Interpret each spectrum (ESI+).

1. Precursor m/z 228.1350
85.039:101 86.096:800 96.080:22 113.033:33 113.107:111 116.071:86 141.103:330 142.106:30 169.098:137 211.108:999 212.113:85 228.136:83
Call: C10H18N3O3+; most likely C10H17N3O3 as [M+H]+. No structure assigned. Likely class: Carboxylic acids and derivatives. It comes off at 0.8 min.
Structure candidates for C10H17N3O3 [M+H]+, most likely first: 0.39 Cordycedipeptide A, CCC(C)C1NC(=O)C(CC(N)=O)NC1=O; 0.20 CC(C)CC1NC(=O)C(CC(N)=O)NC1=O; 0.41 none of these
Peak assignments: 85.039 C3H5N2O+; 86.096 C5H12N+; 113.107 C6H13N2+; 116.071 C5H10NO2+; 141.103 C7H13N2O+; 169.098 C8H13N2O2+; 211.108 C10H15N2O3+; 228.136 C10H18N3O3+ (precursor)

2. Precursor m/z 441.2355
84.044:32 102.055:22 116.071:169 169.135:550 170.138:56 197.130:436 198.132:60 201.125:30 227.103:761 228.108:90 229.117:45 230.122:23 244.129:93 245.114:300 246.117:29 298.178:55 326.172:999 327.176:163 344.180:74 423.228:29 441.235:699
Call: C20H33N4O7+; most likely C20H32N4O7 as [M+H]+. No structure assigned. It comes off at 1.1 min.
Structure candidates for C20H32N4O7 [M+H]+, most likely first: 0.14 CC(C)C(NC(=O)C1CCCN1)C(=O)NC(CCC(=O)O)C(=O)N1CCCC1C(=O)O (in silico); 0.86 none of these
Peak assignments: 116.071 C5H10NO2+; 169.135 C9H17N2O+; 197.130 C10H17N2O2+; 227.103 C10H15N2O4+; 244.129 C10H18N3O4+; 245.114 C10H17N2O5+; 326.172 C15H24N3O5+; 441.235 C20H33N4O7+ (precursor)

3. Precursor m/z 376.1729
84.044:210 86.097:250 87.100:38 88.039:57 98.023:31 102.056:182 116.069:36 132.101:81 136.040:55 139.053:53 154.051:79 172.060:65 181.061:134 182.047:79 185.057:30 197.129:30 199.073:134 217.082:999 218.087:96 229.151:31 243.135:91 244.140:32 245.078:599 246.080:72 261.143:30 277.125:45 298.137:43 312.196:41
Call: C15H26N3O8+; most likely C15H25N3O8 as [M+H]+. No structure assigned. Likely class: Polypeptides. It comes off at 1.0 min.
Structure candidates for C15H25N3O8 [M+H]+, most likely first: 0.10 Asp-Glu-Leu, CC(C)CC(NC(=O)C(CCC(=O)O)NC(=O)C(N)CC(=O)O)C(=O)O; 0.07 Asp-Glu-Ile, CCC(C)C(NC(=O)C(CCC(=O)O)NC(=O)C(N)CC(=O)O)C(=O)O; 0.04 Glu-Asp-Ile, CCC(C)C(NC(=O)C(CC(=O)O)NC(=O)C(N)CCC(=O)O)C(=O)O; 0.79 none of these
Peak assignments: 84.044 C4H6NO+; 86.097 C5H12N+; 88.039 C3H6NO2+; 102.056 C4H8NO2+; 132.101 C6H14NO2+; 136.040 C7H6NO2+; 154.051 C7H8NO3+; 172.060 C7H10NO4+; 181.061 C8H9N2O3+; 199.073 C8H11N2O4+; 217.082 C8H13N2O5+; 243.135 C11H19N2O4+; 245.078 C9H13N2O6+

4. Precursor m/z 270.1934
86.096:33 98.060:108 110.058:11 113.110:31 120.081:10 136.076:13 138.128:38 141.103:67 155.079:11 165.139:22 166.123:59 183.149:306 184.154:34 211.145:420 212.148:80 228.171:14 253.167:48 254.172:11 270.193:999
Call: C12H24N5O2+; most likely C12H23N5O2 as [M+H]+. No structure assigned. Likely class: Carboxylic acids and derivatives. It comes off at 0.8 min.
Structure candidates for C12H23N5O2 [M+H]+, most likely first: 0.44 cyclo(L-Leu-Arg), CC(C)CC1NC(=O)C(CCCNC(=N)N)NC1=O; 0.07 CCC(C)C1NC(=O)C(CCCNC(=N)N)NC1=O (in silico); 0.49 none of these
Peak assignments: 86.096 C5H12N+; 98.060 C5H8NO+; 138.128 C9H16N+; 141.103 C7H13N2O+; 165.139 C10H17N2+; 166.123 C10H16NO+; 183.149 C10H19N2O+; 211.145 C11H19N2O2+; 253.167 C12H21N4O2+; 270.193 C12H24N5O2+ (precursor)

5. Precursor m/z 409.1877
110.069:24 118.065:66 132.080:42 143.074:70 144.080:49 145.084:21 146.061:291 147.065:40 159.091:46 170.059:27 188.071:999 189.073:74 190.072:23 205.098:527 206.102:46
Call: The ion is C22H25N4O4+. Likely class: Indoles and derivatives. It comes off at 0.9 min.
Peak assignments: 118.065 C8H8N+; 146.061 C9H8NO+; 188.071 C11H10NO2+; 205.098 C11H13N2O2+

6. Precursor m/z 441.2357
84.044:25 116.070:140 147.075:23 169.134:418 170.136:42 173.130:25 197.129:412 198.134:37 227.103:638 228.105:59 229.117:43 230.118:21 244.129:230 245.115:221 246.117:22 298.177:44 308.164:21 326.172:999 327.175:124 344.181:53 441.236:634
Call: C20H33N4O7+; most likely C20H32N4O7 as [M+H]+. No structure assigned. It comes off at 1.1 min.
Structure candidates for C20H32N4O7 [M+H]+, most likely first: 0.14 CC(C)C(NC(=O)C1CCCN1)C(=O)NC(CCC(=O)O)C(=O)N1CCCC1C(=O)O (in silico); 0.86 none of these
Peak assignments: 116.070 C5H10NO2+; 169.134 C9H17N2O+; 197.129 C10H17N2O2+; 227.103 C10H15N2O4+; 244.129 C10H18N3O4+; 245.115 C10H17N2O5+; 298.177 C14H24N3O4+; 326.172 C15H24N3O5+; 344.181 C15H26N3O6+; 441.236 C20H33N4O7+ (precursor)

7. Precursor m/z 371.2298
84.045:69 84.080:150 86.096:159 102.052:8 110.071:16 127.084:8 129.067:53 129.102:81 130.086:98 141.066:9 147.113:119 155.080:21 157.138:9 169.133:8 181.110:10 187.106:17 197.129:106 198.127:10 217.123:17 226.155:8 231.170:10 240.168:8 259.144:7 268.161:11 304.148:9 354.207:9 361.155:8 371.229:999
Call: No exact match. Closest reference: PyroGlu-Pro-Lys, NCCCCC(NC(=O)C1CCCN1C(=O)C1CCC(=O)N1)C(=O)O ([M+H]+ 355.1976), shifted by +16.0313 (+CH4). 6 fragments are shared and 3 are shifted. Likely C17H30N4O5, observed as [M+H]+. Treat the relationship as a lead only. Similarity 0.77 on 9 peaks. It comes off at 0.7 min.
Peak assignments: 84.045 C4H6NO+; 84.080 C5H10N+; 86.096 C5H12N+; 129.102 C6H13N2O+; 130.086 C6H12NO2+; 147.113 C6H15N2O2+; 197.129 C10H17N2O2+; 226.155 C11H20N3O2+; 371.229 C17H31N4O5+ (precursor)

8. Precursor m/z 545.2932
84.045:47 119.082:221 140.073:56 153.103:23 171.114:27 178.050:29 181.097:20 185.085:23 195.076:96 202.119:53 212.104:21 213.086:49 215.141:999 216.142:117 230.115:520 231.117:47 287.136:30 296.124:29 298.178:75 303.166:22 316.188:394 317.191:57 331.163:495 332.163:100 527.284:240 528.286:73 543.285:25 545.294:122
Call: C23H41N6O9+; most likely C23H40N6O9 as [M+H]+. No structure assigned. Likely class: Carboxylic acids and derivatives. It comes off at 1.1 min.
Structure candidates for C23H40N6O9 [M+H]+, most likely first: 0.22 CC(C)C(NC(=O)C1CCCN1C(=O)C(NC(=O)C(CCC(N)=O)NC(=O)C(N)C(C)O)C(C)O)C(=O)O (in silico); 0.78 none of these
Peak assignments: 84.045 C4H6NO+; 119.082 C4H11N2O2+; 195.076 C9H11N2O3+; 202.119 C8H16N3O3+; 215.141 C10H19N2O3+; 230.115 C9H16N3O4+; 298.178 C14H24N3O4+; 316.188 C14H26N3O5+; 331.163 C13H23N4O6+; 332.163 C19H24O5+•; 527.284 C23H39N6O8+; 545.294 C23H41N6O9+ (precursor)

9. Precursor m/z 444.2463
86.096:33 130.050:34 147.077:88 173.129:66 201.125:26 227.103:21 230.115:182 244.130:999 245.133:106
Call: C19H34N5O7+; most likely C19H33N5O7 as [M+H]+. No structure assigned. It comes off at 0.9 min.
Structure candidates for C19H33N5O7 [M+H]+, most likely first: 0.13 CCC(C)C(NC(=O)C(N)CO)C(=O)N1CCCC1C(=O)NC(CCC(N)=O)C(=O)O (in silico); 0.06 CC(C)CC(NC(=O)C(N)CO)C(=O)N1CCCC1C(=O)NC(CCC(N)=O)C(=O)O (in silico); 0.81 none of these
Peak assignments: 147.077 C5H11N2O3+; 173.129 C8H17N2O2+; 230.115 C9H16N3O4+; 244.130 C10H18N3O4+

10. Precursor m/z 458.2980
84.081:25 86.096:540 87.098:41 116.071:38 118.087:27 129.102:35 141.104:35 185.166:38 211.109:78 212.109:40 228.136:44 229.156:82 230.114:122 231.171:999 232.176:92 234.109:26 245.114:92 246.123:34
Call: The ion is C21H40N5O6+. It comes off at 0.8 min.
Peak assignments: 86.096 C5H12N+; 211.109 C10H15N2O3+; 212.109 C14H14NO+; 228.136 C10H18N3O3+; 229.156 C11H21N2O3+; 230.114 C9H16N3O4+; 231.171 C11H23N2O3+; 245.114 C10H17N2O5+

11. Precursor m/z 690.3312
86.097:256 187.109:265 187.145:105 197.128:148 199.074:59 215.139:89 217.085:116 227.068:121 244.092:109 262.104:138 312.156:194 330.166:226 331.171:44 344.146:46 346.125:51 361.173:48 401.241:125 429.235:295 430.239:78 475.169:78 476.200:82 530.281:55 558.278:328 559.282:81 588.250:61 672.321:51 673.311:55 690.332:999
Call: C28H48N7O13+; most likely C28H47N7O13 as [M+H]+. No structure assigned. It comes off at 1.1 min.
Peak assignments: 86.097 C5H12N+; 187.109 C8H15N2O3+; 187.145 C9H19N2O2+; 197.128 C10H17N2O2+; 199.074 C9H7N6+; 215.139 C10H19N2O3+; 244.092 C9H14N3O5+; 330.166 C14H24N3O6+; 475.169 C18H27N4O11+; 476.200 C18H30N5O10+; 558.278 C24H40N5O10+; 588.250 C24H38N5O12+; 672.321 C28H46N7O12+; 690.332 C28H48N7O13+ (precursor)

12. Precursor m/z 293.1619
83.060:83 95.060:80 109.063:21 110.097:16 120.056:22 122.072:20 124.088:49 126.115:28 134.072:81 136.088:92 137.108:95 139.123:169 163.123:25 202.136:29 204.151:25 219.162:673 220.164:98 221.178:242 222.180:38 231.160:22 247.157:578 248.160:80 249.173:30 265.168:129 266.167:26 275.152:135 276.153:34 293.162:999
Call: The ion is C14H21N4O3+. Likely class: Carboxylic acids and derivatives. It comes off at 1.0 min.
Structure candidates for C14H20N4O3 [M+H]+, most likely first: 0.10 CC(C)CC1NC=CN(C(Cc2cnc[nH]2)C(=O)O)C1=O (in silico); 0.90 none of these
Peak assignments: 83.060 C4H7N2+; 95.060 C5H7N2+; 124.088 C6H10N3+; 134.072 C7H8N3+; 136.088 C7H10N3+; 137.108 C8H13N2+; 139.123 C8H15N2+; 219.162 C12H19N4+; 221.178 C12H21N4+; 247.157 C13H19N4O+; 249.173 C13H21N4O+; 265.168 C13H21N4O2+; 275.152 C14H19N4O2+; 293.162 C14H21N4O3+ (precursor)

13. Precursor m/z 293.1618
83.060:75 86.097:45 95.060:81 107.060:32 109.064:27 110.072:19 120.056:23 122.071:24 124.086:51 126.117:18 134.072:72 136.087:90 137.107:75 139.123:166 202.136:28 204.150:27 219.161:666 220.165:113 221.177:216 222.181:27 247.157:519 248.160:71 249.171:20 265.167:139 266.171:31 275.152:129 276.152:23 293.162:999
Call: The ion is C14H21N4O3+. Likely class: Carboxylic acids and derivatives. It comes off at 1.0 min.
Structure candidates for C14H20N4O3 [M+H]+, most likely first: 0.10 CC(C)CC1NC=CN(C(Cc2cnc[nH]2)C(=O)O)C1=O (in silico); 0.90 none of these
Peak assignments: 83.060 C4H7N2+; 86.097 C5H12N+; 95.060 C5H7N2+; 107.060 C6H7N2+; 124.086 C6H10N3+; 134.072 C7H8N3+; 136.087 C7H10N3+; 137.107 C8H13N2+; 139.123 C8H15N2+; 202.136 C12H16N3+; 204.150 C12H18N3+; 219.161 C12H19N4+; 221.177 C12H21N4+; 247.157 C13H19N4O+; 265.167 C13H21N4O2+; 275.152 C14H19N4O2+; 293.162 C14H21N4O3+ (precursor)

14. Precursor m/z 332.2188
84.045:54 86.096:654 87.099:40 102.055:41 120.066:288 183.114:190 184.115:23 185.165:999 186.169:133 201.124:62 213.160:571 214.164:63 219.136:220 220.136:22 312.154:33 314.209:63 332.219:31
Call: C15H30N3O5+; most likely C15H29N3O5 as [M+H]+. No structure assigned. Likely class: Polypeptides. It comes off at 0.8 min.
Structure candidates for C15H29N3O5 [M+H]+, most likely first: 0.26 Ile-Val-Thr, CCC(C)C(N)C(=O)NC(C(=O)NC(C(=O)O)C(C)O)C(C)C; 0.21 Leu-Val-Thr, CC(C)CC(N)C(=O)NC(C(=O)NC(C(=O)O)C(C)O)C(C)C; 0.53 none of these
Peak assignments: 84.045 C4H6NO+; 86.096 C5H12N+; 102.055 C4H8NO2+; 120.066 C4H10NO3+; 183.114 C9H15N2O2+; 185.165 C10H21N2O+; 201.124 C9H17N2O3+; 213.160 C11H21N2O2+; 219.136 C9H19N2O4+; 314.209 C15H28N3O4+; 332.219 C15H30N3O5+ (precursor)

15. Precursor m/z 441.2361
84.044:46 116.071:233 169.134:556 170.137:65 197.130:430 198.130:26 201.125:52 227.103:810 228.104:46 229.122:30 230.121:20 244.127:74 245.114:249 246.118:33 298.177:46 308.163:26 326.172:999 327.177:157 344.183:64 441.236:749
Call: C20H33N4O7+; most likely C20H32N4O7 as [M+H]+. No structure assigned. Likely class: Polypeptides. It comes off at 1.1 min.
Structure candidates for C20H32N4O7 [M+H]+, most likely first: 0.22 CC(C)C(NC(=O)C1CCCN1)C(=O)NC(CCC(=O)O)C(=O)N1CCCC1C(=O)O (in silico); 0.78 none of these
Peak assignments: 116.071 C5H10NO2+; 169.134 C9H17N2O+; 201.125 C9H17N2O3+; 227.103 C10H15N2O4+; 245.114 C10H17N2O5+; 298.177 C14H24N3O4+; 326.172 C15H24N3O5+; 344.183 C15H26N3O6+; 441.236 C20H33N4O7+ (precursor)

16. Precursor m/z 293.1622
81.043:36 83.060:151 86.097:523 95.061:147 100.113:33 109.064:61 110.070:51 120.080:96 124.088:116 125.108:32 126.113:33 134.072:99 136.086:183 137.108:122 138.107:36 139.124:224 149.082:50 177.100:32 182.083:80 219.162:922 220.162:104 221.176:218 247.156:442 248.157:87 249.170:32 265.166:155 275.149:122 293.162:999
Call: The ion is C14H21N4O3+. Likely class: Carboxylic acids and derivatives. It comes off at 1.0 min.
Structure candidates for C14H20N4O3 [M+H]+, most likely first: 0.10 CC(C)CC1NC=CN(C(Cc2cnc[nH]2)C(=O)O)C1=O (in silico); 0.90 none of these
Peak assignments: 83.060 C4H7N2+; 86.097 C5H12N+; 95.061 C5H7N2+; 109.064 C7H9O+; 124.088 C6H10N3+; 134.072 C7H8N3+; 137.108 C8H13N2+; 139.124 C8H15N2+; 149.082 C7H9N4+; 219.162 C12H19N4+; 221.176 C12H21N4+; 247.156 C13H19N4O+; 265.166 C13H21N4O2+; 293.162 C14H21N4O3+ (precursor)

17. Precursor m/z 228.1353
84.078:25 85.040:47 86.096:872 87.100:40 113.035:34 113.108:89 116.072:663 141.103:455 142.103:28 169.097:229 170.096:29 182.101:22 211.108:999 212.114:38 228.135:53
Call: C10H18N3O3+; most likely C10H17N3O3 as [M+H]+. No structure assigned. Likely class: Carboxylic acids and derivatives. It comes off at 0.8 min.
Structure candidates for C10H17N3O3 [M+H]+, most likely first: 0.30 CC(C)CC1NC(=O)C(CC(N)=O)NC1=O; 0.12 Cordycedipeptide A, CCC(C)C1NC(=O)C(CC(N)=O)NC1=O; 0.58 none of these
Peak assignments: 85.040 C3H5N2O+; 86.096 C5H12N+; 113.108 C6H13N2+; 116.072 C5H10NO2+; 141.103 C7H13N2O+; 169.097 C8H13N2O2+; 211.108 C10H15N2O3+; 228.135 C10H18N3O3+ (precursor)

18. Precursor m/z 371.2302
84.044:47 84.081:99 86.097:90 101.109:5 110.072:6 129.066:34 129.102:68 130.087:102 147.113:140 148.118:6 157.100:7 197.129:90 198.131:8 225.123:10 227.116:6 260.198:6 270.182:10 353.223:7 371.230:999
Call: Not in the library, but it fragments like PyroGlu-Pro-Lys (NCCCCC(NC(=O)C1CCCN1C(=O)C1CCC(=O)N1)C(=O)O) offset by +16.0313 = +CH4. 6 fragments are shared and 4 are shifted. Likely C17H30N4O5, observed as [M+H]+. Treat the relationship as a lead only. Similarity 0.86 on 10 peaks. It comes off at 0.7 min.
Peak assignments: 84.044 C4H6NO+; 84.081 C5H10N+; 86.097 C5H12N+; 129.102 C6H13N2O+; 130.087 C6H12NO2+; 147.113 C6H15N2O2+; 197.129 C10H17N2O2+; 225.123 C11H17N2O3+; 260.198 C12H26N3O3+; 371.230 C17H31N4O5+ (precursor)

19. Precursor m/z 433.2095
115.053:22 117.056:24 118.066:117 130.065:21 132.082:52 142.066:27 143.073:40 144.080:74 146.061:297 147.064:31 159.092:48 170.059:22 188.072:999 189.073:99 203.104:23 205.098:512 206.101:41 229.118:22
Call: C21H29N4O6+; most likely C21H28N4O6 as [M+H]+. No structure assigned. It comes off at 1.0 min.
Peak assignments: 118.066 C8H8N+; 132.082 C9H10N+; 146.061 C9H8NO+; 159.092 C10H11N2+; 188.072 C11H10NO2+; 205.098 C11H13N2O2+

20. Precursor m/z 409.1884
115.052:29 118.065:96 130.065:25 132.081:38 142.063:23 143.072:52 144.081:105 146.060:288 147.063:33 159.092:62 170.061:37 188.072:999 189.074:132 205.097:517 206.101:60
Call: The ion is C22H25N4O4+. Likely class: Indoles and derivatives. It comes off at 0.9 min.
Peak assignments: 118.065 C8H8N+; 144.081 C10H10N+; 146.060 C9H8NO+; 159.092 C10H11N2+; 188.072 C11H10NO2+; 205.097 C11H13N2O2+

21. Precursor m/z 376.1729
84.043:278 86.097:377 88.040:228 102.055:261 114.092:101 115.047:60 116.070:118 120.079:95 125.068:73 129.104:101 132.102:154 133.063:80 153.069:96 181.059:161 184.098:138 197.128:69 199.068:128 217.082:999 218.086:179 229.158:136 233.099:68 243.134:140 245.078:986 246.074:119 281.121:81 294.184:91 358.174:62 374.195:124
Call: C15H26N3O8+; most likely C15H25N3O8 as [M+H]+. No structure assigned. It comes off at 1.1 min.
Peak assignments: 86.097 C5H12N+; 88.040 C3H6NO2+; 102.055 C4H8NO2+; 114.092 C6H12NO+; 116.070 C5H10NO2+; 132.102 C6H14NO2+; 184.098 C9H14NO3+; 197.128 C10H17N2O2+; 217.082 C8H13N2O5+; 229.158 C14H19N3+•; 243.134 C11H19N2O4+; 245.078 C9H13N2O6+

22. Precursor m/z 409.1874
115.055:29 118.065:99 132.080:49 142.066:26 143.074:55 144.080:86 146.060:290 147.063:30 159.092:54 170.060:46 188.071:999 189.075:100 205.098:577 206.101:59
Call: The ion is C22H25N4O4+. Likely class: Indoles and derivatives. It comes off at 0.9 min.
Peak assignments: 118.065 C8H8N+; 132.080 C9H10N+; 146.060 C9H8NO+; 159.092 C10H11N2+; 170.060 C11H8NO+; 188.071 C11H10NO2+; 205.098 C11H13N2O2+

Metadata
Species: Escherichia coli
Acquired on: maXis 4G
Preparation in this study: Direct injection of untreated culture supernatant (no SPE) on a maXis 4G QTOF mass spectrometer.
Material: culture supernatant
Method: direct injection, maXis 4G
Setting: American Gut bloom isolates
Extract: untreated, no SPE
Project: AMG Bloom Attack untreated supernatant
Accession: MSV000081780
